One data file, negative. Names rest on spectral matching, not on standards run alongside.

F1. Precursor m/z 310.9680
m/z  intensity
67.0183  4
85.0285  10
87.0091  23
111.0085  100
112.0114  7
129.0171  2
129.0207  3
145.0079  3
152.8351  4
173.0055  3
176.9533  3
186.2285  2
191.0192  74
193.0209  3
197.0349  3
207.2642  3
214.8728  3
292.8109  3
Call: No confident match or formula. Retention time: 1.0 min. Collision energy 15.

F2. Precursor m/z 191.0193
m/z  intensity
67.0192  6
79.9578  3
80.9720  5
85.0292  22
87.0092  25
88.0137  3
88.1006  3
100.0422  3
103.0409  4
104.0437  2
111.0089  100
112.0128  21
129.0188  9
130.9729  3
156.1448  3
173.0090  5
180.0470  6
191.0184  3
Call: Putatively Citric acid (C6H8O7, [M-H]-): OC(=O)C(O)(CC(=O)O)CC(=O)O Stereochemistry is not determined. Class: Organic acids and derivatives / Carboxylic acids and derivatives. Possibly an in-source product of F1. Retention time: 1.1 min. Collision energy 15.
Peaks: 191.0184: precursor | 173.0090: C6H5O6- (loss of H2O) | 129.0188: C5H5O4- (loss of CH2O3) | 111.0089: C5H3O3- (loss of CH4O4) | 87.0092: C3H3O3- | 85.0292: C4H5O2- | 67.0192: C4H3O-

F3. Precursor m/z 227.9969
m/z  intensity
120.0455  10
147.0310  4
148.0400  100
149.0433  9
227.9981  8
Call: Composition C8H6NO5S-; not identified further. Retention time: 1.2 min. Collision energy 15.
Peaks: 227.9981: precursor | 148.0400: C8H6NO2- (loss of SO3) | 120.0455: C7H6NO-

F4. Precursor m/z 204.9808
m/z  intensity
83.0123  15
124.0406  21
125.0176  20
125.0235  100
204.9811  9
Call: Likely formula C6H6O6S ([M-H]-, ion C6H5O6S-). Retention time: 1.2 min. Collision energy 15.
Peaks: 204.9811: precursor | 125.0235: C6H5O3- (loss of SO3)

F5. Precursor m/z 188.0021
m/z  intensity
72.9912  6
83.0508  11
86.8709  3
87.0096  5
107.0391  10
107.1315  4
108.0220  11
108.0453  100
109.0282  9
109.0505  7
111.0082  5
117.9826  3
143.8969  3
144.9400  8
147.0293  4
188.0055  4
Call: Likely formula C6H7NO4S ([M-H]-, ion C6H6NO4S-). Retention time: 1.3 min. Collision energy 15.
Structure candidates for C6H7NO4S [M-H]-, most likely first: 2-aminophenol-4-sulfonic acid, Nc1cc(S(=O)(=O)O)ccc1O 7% | Cc1ccc(OS(=O)(=O)O)cn1 (in silico) 3% | not listed 90%
Peaks: 111.0082: C5H3O3- (loss of CH3NOS) | 109.0282: C6H5O2- (loss of HNO2S) | 108.0453: C6H6NO- (loss of SO3) | 87.0096: C3H3O3-

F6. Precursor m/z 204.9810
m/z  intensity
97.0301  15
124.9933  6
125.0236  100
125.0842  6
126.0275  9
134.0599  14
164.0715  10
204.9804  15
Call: Likely formula C6H6O6S ([M-H]-, ion C6H5O6S-). Class: Organic sulfuric acids and derivatives. Retention time: 1.5 min. Collision energy 15.
Structure candidates for C6H6O6S [M-H]-, most likely first: 3-Hydroxy-2-methyl-4-pyrone sulfate, Cc1occc(=O)c1OS(=O)(=O)O 16% | 4-hydroxycatechol sulfate, O=S(=O)(O)Oc1cc(O)ccc1O 10% | Pyrogallol-2-O-sulfate, O=S(=O)(O)Oc1c(O)cccc1O 5% | Pyrogallol-1-O-sulphate, O=S(=O)(O)Oc1cccc(O)c1O 3% | (3,4-dihydroxyphenyl) hydrogen sulfate, O=S(=O)(O)Oc1ccc(O)c(O)c1 (in silico) 3% | not listed 63%
Peaks: 204.9804: precursor | 125.0236: C6H5O3- (loss of SO3) | 97.0301: C5H5O2-

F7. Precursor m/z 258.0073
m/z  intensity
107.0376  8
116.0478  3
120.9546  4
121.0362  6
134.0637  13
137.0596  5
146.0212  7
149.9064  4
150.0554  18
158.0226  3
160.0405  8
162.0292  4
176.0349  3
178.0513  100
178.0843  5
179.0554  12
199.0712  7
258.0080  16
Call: Likely formula C9H9NO6S ([M-H]-, ion C9H8NO6S-). Retention time: 1.6 min. Collision energy 15.
Peaks: 258.0080: precursor | 178.0513: C9H8NO3- (loss of SO3) | 160.0405: C9H6NO2- (loss of H2O4S) | 150.0554: C8H8NO2-

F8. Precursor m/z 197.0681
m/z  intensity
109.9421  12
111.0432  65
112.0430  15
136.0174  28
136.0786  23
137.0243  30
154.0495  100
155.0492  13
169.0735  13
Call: Likely formula C7H10N4O3 ([M-H]-, ion C7H9N4O3-). Class: Diazines. Retention time: 1.7 min. Collision energy 15.
Structure candidates for C7H10N4O3 [M-H]-, most likely first: CN(C=O)c1c(N)[nH]c(=O)n(C)c1=O 6% | CNc1[nH]c(=O)[nH]c(=O)c1N(C)C=O 6% | 6-Amino-5-(N-methylformylamino)-1-methyluracil, CN(C=O)c1c(N)n(C)c(=O)[nH]c1=O 4% | 6-Amino-5-formamido-1,3-dimethyluracil, Cn1c(N)c(NC=O)c(=O)n(C)c1=O 3% | not listed 81%
Peaks: 169.0735: C6H9N4O2- (loss of CO)

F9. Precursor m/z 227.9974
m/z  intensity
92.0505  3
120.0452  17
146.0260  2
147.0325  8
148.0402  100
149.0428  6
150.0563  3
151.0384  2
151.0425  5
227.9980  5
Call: Likely formula C8H7NO5S ([M-H]-, ion C8H6NO5S-). Retention time: 1.8 min. Collision energy 15.
Structure candidates for C8H7NO5S [M-H]-, most likely first: (2-oxo-1,3-dihydroindol-5-yl) hydrogen sulfate, O=C1Cc2cc(OS(=O)(=O)O)ccc2N1 22% | (5-hydroxy-1H-indol-6-yl) hydrogen sulfate, O=S(=O)(O)Oc1cc2[nH]ccc2cc1O 7% | O=C1Cc2ccc(OS(=O)(=O)O)cc2N1 (in silico) 4% | not listed 67%
Peaks: 227.9980: precursor | 148.0402: C8H6NO2- (loss of SO3) | 120.0452: C7H6NO-

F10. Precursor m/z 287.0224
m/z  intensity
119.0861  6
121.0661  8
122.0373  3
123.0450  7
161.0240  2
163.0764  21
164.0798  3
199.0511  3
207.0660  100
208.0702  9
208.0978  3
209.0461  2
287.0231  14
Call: Likely formula C11H12O7S ([M-H]-, ion C11H11O7S-). Retention time: 2.2 min. Collision energy 15.
Structure candidates for C11H12O7S [M-H]-, most likely first: O=C1CCC(Cc2ccc(OS(=O)(=O)O)c(O)c2)O1 21% | O=C1CCC(Cc2ccc(O)c(OS(=O)(=O)O)c2)O1 12% | not listed 67%
Peaks: 287.0231: precursor | 207.0660: C11H11O4- (loss of SO3) | 163.0764: C10H11O2- | 123.0450: C7H7O2- | 121.0661: C8H9O- | 119.0861: C9H11-

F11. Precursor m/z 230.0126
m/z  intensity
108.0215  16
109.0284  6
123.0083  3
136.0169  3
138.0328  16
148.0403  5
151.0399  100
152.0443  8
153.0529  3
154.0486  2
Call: Likely formula C8H9NO5S ([M-H]-, ion C8H8NO5S-). Class: Organooxygen compounds. Retention time: 2.2 min. Collision energy 15.
Peaks: 151.0399: C8H7O3- (loss of HNO2S) | 148.0403: C8H6NO2- (loss of H2O3S) | 109.0284: C6H5O2-

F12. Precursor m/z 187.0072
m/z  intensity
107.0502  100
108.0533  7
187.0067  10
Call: Composition C7H7O4S-; not identified further. Class: Organic sulfuric acids and derivatives. Retention time: 2.9 min. Collision energy 15.
Peaks: 187.0067: precursor | 107.0502: C7H7O- (loss of SO3)

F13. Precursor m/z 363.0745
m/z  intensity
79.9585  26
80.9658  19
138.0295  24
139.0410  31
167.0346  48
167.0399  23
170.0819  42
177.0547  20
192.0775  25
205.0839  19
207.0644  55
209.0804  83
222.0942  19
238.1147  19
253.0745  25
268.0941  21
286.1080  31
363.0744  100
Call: Not annotated. Retention time: 3.0 min. Collision energy 15.

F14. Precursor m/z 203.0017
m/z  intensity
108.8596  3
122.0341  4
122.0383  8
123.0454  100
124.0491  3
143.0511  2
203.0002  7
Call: Likely formula C7H8O5S ([M-H]-, ion C7H7O5S-). Class: Organic sulfuric acids and derivatives. Retention time: 3.0 min. Collision energy 15.
Structure candidates for C7H8O5S [M-H]-, most likely first: 2-Methoxyphenol sulfate, COc1ccccc1OS(=O)(=O)O 26% | 3-Methoxyphenol sulfate, COc1cccc(OS(=O)(=O)O)c1 7% | not listed 67%
Peaks: 203.0002: precursor | 123.0454: C7H7O2- (loss of SO3)

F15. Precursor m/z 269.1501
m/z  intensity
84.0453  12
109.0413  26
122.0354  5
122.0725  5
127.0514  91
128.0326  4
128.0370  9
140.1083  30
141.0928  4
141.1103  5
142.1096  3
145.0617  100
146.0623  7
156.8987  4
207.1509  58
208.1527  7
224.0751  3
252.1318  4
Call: Likely formula C13H22N2O4 ([M-H]-, ion C13H21N2O4-). Class: Carboxylic acids and derivatives. Retention time: 4.4 min. Collision energy 15.
Peaks: 207.1509: C12H19N2O- (loss of CH2O3) | 145.0617: C5H9N2O3- | 140.1083: C8H14NO- | 127.0514: C5H7N2O2- | 109.0413: C5H5N2O- | 84.0453: C4H6NO-

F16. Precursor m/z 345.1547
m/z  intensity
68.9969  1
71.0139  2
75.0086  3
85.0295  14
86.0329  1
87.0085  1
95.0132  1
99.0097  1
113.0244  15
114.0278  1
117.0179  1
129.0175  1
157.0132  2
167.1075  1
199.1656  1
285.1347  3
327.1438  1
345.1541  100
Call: Composition C16H25O8-; not identified further. Retention time: 4.8 min. Collision energy 15.
Peaks: 345.1541: precursor | 327.1438: C16H23O7- (loss of H2O) | 285.1347: C14H21O6- (loss of C2H4O2) | 167.1075: C10H15O2- | 157.0132: C6H5O5- | 113.0244: C5H5O3- | 99.0097: C4H3O3- | 95.0132: C5H3O2- | 87.0085: C3H3O3- | 85.0295: C4H5O2- | 75.0086: C2H3O3- | 71.0139: C3H3O2- | 68.9969: C3HO2-

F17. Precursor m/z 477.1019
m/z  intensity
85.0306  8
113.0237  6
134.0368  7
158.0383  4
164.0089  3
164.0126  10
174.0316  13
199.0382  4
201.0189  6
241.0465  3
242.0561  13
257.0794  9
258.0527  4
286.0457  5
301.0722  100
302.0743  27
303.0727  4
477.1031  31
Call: Likely formula C22H22O12 ([M-H]-, ion C22H21O12-). Retention time: 5.3 min. Collision energy 15.
Structure candidates for C22H22O12 [M-H]-, most likely first: Hesperetin 7-O-glucuronide, COc1ccc(C2CC(=O)c3c(O)cc(OC4OC(C(=O)O)C(O)C(O)C4O)cc3O2)cc1O 10% | not listed 90%
Peaks: 477.1031: precursor | 301.0722: C16H13O6- | 113.0237: C5H5O3- | 85.0306: C4H5O2-

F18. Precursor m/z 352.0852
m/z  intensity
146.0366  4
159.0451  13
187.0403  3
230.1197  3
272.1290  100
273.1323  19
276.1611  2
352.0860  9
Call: Likely formula C16H19NO6S ([M-H]-, ion C16H18NO6S-). Retention time: 6.5 min. Collision energy 15.
Peaks: 352.0860: precursor | 272.1290: C16H18NO3- (loss of SO3) | 159.0451: C10H7O2-

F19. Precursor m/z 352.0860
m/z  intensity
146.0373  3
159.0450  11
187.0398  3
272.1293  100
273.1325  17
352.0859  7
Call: Likely formula C16H19NO6S ([M-H]-, ion C16H18NO6S-). Retention time: 6.7 min. Collision energy 15.
Peaks: 352.0859: precursor | 272.1293: C16H18NO3- (loss of SO3) | 159.0450: C10H7O2-

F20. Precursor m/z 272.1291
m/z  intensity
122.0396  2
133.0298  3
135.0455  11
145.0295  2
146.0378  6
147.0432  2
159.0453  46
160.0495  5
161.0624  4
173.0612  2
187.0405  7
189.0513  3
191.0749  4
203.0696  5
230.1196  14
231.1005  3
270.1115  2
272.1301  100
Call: Likely formula C16H19NO3 ([M-H]-, ion C16H18NO3-). Retention time: 6.7 min. Collision energy 15.
Structure candidates for C16H19NO3 [M-H]-, most likely first: O=C(C=CC=Cc1ccc(O)c(O)c1)N1CCCCC1 26% | not listed 74%
Peaks: 272.1301: precursor | 230.1196: C14H16NO2- (loss of C2H2O) | 187.0405: C11H7O3- (loss of C5H11N) | 173.0612: C11H9O2- (loss of C5H9NO) | 159.0453: C10H7O2- | 145.0295: C9H5O2- | 135.0455: C8H7O2- | 133.0298: C8H5O2-

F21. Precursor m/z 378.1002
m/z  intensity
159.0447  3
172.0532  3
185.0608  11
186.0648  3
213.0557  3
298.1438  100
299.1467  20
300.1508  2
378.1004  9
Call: Likely formula C18H21NO6S ([M-H]-, ion C18H20NO6S-). Retention time: 7.2 min. Collision energy 15.
Peaks: 378.1004: precursor | 298.1438: C18H20NO3- (loss of SO3) | 185.0608: C12H9O2-

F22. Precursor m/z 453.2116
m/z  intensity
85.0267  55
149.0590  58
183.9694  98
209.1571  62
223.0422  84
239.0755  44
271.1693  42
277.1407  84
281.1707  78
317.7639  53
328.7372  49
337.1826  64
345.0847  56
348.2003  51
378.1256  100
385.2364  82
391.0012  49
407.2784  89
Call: Unassigned. Retention time: 7.5 min. Collision energy 15.

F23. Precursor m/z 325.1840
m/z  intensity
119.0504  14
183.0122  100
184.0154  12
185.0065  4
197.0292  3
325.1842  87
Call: Likely formula C18H30O3S ([M-H]-, ion C18H29O3S-). Class: Benzene and substituted derivatives. Retention time: 7.7 min. Collision energy 15.
Structure candidates for C18H30O3S [M-H]-, most likely first: 4-dodecan-6-ylbenzenesulfonic acid, CCCCCCC(CCCCC)c1ccc(S(=O)(=O)O)cc1 24% | 4-dodecan-3-ylbenzenesulfonic acid, CCCCCCCCCC(CC)c1ccc(S(=O)(=O)O)cc1 13% | 4-dodecan-5-ylbenzenesulfonic acid, CCCCCCCC(CCCC)c1ccc(S(=O)(=O)O)cc1 11% | Dodecylbenzenesulfonic acid, CCCCCCCCCCCCc1ccc(S(=O)(=O)O)cc1 5% | 4-dodecan-4-ylbenzenesulfonic acid, CCCCCCCCC(CCC)c1ccc(S(=O)(=O)O)cc1 4% | not listed 43%
Peaks: 325.1842: precursor | 183.0122: C8H7O3S- | 119.0504: C8H7O-

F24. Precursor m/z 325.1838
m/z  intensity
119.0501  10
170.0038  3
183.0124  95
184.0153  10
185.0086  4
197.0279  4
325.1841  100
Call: Likely formula C18H30O3S ([M-H]-, ion C18H29O3S-). Class: Benzene and substituted derivatives. Retention time: 8.0 min. Collision energy 15.
Structure candidates for C18H30O3S [M-H]-, most likely first: 4-dodecan-3-ylbenzenesulfonic acid, CCCCCCCCCC(CC)c1ccc(S(=O)(=O)O)cc1 9% | 4-dodecan-6-ylbenzenesulfonic acid, CCCCCCC(CCCCC)c1ccc(S(=O)(=O)O)cc1 9% | 4-dodecan-2-ylbenzenesulfonic acid, CCCCCCCCCCC(C)c1ccc(S(=O)(=O)O)cc1 6% | Dodecylbenzenesulfonic acid, CCCCCCCCCCCCc1ccc(S(=O)(=O)O)cc1 5% | not listed 71%
Peaks: 325.1841: precursor | 197.0279: C9H9O3S- | 183.0124: C8H7O3S- | 119.0501: C8H7O-

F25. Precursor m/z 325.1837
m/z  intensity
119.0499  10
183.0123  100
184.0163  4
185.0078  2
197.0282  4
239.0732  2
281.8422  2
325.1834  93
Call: Likely formula C18H30O3S ([M-H]-, ion C18H29O3S-). Class: Benzene and substituted derivatives. Retention time: 8.1 min. Collision energy 15.
Structure candidates for C18H30O3S [M-H]-, most likely first: 4-dodecan-6-ylbenzenesulfonic acid, CCCCCCC(CCCCC)c1ccc(S(=O)(=O)O)cc1 24% | 4-dodecan-3-ylbenzenesulfonic acid, CCCCCCCCCC(CC)c1ccc(S(=O)(=O)O)cc1 13% | 4-dodecan-5-ylbenzenesulfonic acid, CCCCCCCC(CCCC)c1ccc(S(=O)(=O)O)cc1 11% | Dodecylbenzenesulfonic acid, CCCCCCCCCCCCc1ccc(S(=O)(=O)O)cc1 5% | 4-dodecan-4-ylbenzenesulfonic acid, CCCCCCCCC(CCC)c1ccc(S(=O)(=O)O)cc1 4% | not listed 43%
Peaks: 325.1834: precursor | 197.0282: C9H9O3S- | 183.0123: C8H7O3S- | 119.0499: C8H7O-

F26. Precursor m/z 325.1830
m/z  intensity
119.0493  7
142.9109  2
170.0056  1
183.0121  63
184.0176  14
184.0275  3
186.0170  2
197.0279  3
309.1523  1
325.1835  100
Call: Likely formula C18H30O3S ([M-H]-, ion C18H29O3S-). Class: Benzene and substituted derivatives. Retention time: 8.5 min. Collision energy 15.
Structure candidates for C18H30O3S [M-H]-, most likely first: 4-dodecan-6-ylbenzenesulfonic acid, CCCCCCC(CCCCC)c1ccc(S(=O)(=O)O)cc1 24% | 4-dodecan-3-ylbenzenesulfonic acid, CCCCCCCCCC(CC)c1ccc(S(=O)(=O)O)cc1 13% | 4-dodecan-5-ylbenzenesulfonic acid, CCCCCCCC(CCCC)c1ccc(S(=O)(=O)O)cc1 11% | Dodecylbenzenesulfonic acid, CCCCCCCCCCCCc1ccc(S(=O)(=O)O)cc1 5% | 4-dodecan-4-ylbenzenesulfonic acid, CCCCCCCCC(CCC)c1ccc(S(=O)(=O)O)cc1 4% | not listed 43%
Peaks: 325.1835: precursor | 197.0279: C9H9O3S- | 183.0121: C8H7O3S- | 119.0493: C8H7O-

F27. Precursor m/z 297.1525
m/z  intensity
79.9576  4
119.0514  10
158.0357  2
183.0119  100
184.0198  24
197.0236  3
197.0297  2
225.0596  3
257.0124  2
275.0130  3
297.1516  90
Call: Likely formula C16H26O3S ([M-H]-, ion C16H25O3S-). Class: Benzene and substituted derivatives. Retention time: 11.2 min. Collision energy 15.
Structure candidates for C16H26O3S [M-H]-, most likely first: 4-decan-3-ylbenzenesulfonic acid, CCCCCCCC(CC)c1ccc(S(=O)(=O)O)cc1 18% | 4-decan-2-ylbenzenesulfonic acid, CCCCCCCCC(C)c1ccc(S(=O)(=O)O)cc1 7% | 4-decylbenzenesulfonic acid, CCCCCCCCCCc1ccc(S(=O)(=O)O)cc1 5% | 4-decan-5-ylbenzenesulfonic acid, CCCCCC(CCCC)c1ccc(S(=O)(=O)O)cc1 4% | C10-LAS, CCCCCCC(CCC)c1ccc(S(=O)(=O)O)cc1 4% | not listed 62%
Peaks: 297.1516: precursor | 183.0119: C8H7O3S- | 119.0514: C8H7O-

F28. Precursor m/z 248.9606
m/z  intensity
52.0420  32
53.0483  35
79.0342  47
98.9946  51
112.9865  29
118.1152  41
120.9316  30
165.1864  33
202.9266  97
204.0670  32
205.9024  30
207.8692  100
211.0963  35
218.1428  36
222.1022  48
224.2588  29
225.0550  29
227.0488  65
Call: Unassigned. Retention time: 11.5 min. Collision energy 15.

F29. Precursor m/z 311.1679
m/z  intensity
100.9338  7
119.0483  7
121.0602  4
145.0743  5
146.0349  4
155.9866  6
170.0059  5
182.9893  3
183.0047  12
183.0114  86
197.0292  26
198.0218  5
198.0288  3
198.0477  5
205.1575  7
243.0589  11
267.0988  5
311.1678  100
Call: Likely formula C17H28O3S ([M-H]-, ion C17H27O3S-). Class: Benzene and substituted derivatives. Retention time: 11.7 min. Collision energy 15.
Structure candidates for C17H28O3S [M-H]-, most likely first: 4-undecylbenzenesulfonic acid, CCCCCCCCCCCc1ccc(S(=O)(=O)O)cc1 46% | 4-undecan-3-ylbenzenesulfonic acid, CCCCCCCCC(CC)c1ccc(S(=O)(=O)O)cc1 4% | C11-LAS, CCCCCCC(CCCC)c1ccc(S(=O)(=O)O)cc1 4% | not listed 46%
Peaks: 311.1678: precursor | 197.0292: C9H9O3S- | 183.0114: C8H7O3S-

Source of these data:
MS platform: Waters SYNAPT G2-S
